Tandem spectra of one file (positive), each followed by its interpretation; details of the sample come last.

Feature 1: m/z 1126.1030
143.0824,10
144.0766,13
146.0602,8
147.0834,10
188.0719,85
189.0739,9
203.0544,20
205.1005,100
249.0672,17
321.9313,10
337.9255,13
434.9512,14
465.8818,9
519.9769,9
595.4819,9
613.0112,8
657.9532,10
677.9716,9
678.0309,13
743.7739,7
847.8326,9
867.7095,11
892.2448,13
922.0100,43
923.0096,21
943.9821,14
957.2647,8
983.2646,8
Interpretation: No annotation. Elutes at 83 s.

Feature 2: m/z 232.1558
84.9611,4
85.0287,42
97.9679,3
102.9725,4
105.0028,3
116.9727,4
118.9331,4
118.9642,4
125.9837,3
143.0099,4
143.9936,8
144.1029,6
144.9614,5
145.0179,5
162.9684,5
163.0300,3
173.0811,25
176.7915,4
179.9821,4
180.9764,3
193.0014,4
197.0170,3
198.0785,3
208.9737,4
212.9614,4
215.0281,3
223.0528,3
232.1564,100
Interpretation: Fragments are those of a acylcarnitine. Mass fits CAR 4:0, C11H21NO4, as [M+H]+. Elutes at 117 s.
Peak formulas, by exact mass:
m/z 85.0287 C4H5O2+
m/z 144.1029 C7H14NO2+
m/z 173.0811 C8H13O4+
m/z 232.1564 C11H22NO4+ (precursor)

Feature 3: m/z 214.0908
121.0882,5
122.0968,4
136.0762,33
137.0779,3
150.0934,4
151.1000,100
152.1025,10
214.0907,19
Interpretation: Ion C10H16NO2S+, likely [M+H]+ of C10H15NO2S; structure open. Class: Pyridines and derivatives. Estimated probability 0.97. Elutes at 126 s.
Ranked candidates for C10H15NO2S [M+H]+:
4-methoxy-3,5-dimethyl-2-(methylsulfinylmethyl)pyridine, COc1c(C)cnc(CS(C)=O)c1C (0.27)
something else (0.73)
Peak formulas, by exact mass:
m/z 122.0968 C8H12N+
m/z 136.0762 C8H10NO+
m/z 151.1000 C9H13NO+•
m/z 214.0907 C10H16NO2S+ (precursor)

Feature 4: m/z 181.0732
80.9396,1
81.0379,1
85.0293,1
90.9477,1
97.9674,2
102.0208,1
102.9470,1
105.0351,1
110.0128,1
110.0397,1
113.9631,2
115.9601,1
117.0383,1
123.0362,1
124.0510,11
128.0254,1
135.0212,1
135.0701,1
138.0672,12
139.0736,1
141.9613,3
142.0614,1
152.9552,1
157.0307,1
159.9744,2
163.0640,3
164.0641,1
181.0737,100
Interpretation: Ion C7H9N4O2+, likely [M+H]+ of C7H8N4O2; structure open. Class: Imidazopyrimidines. Estimated probability 0.95. Elutes at 127 s.
Ranked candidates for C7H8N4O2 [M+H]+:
Theobromine, Cn1cnc2c1c(=O)[nH]c(=O)n2C (0.21)
1,9-dimethyl-5H-purine-2,6-dione, CN1C=NC2C(=O)N(C)C(=O)N=C21 (0.08)
3,9-dimethylpurine-2,6-dione, Cn1cnc2c(=O)[nH]c(=O)n(C)c21 (0.04)
1,7-dimethyl-9H-purine-6,8-dione, Cn1cnc2[nH]c(=O)n(C)c2c1=O (0.03)
something else (0.64)
Peak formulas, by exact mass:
m/z 85.0293 C4H5O2+
m/z 124.0510 C5H6N3O+
m/z 138.0672 C6H8N3O+
m/z 142.0614 C5H8N3O2+
m/z 181.0737 C7H9N4O2+ (precursor)

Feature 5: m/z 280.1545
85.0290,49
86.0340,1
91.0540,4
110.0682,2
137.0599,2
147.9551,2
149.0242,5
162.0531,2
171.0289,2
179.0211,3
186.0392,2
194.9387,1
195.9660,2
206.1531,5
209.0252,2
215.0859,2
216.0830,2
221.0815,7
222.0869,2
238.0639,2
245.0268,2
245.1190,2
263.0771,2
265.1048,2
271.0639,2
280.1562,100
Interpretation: Ion formula C15H22NO4+; adduct and structure open. Estimated probability 0.99. Elutes at 148 s.
Peak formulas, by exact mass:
m/z 85.0290 C4H5O2+
m/z 91.0540 C7H7+
m/z 149.0242 C8H5O3+
m/z 221.0815 C12H13O4+
m/z 280.1562 C15H22NO4+ (precursor)

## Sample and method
Organism: Homo sapiens
Mass spectrometer: maXis 4G
Preparation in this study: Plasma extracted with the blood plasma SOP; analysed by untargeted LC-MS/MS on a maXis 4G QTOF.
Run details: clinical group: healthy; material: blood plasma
Study: Nobel twin study blood plasma
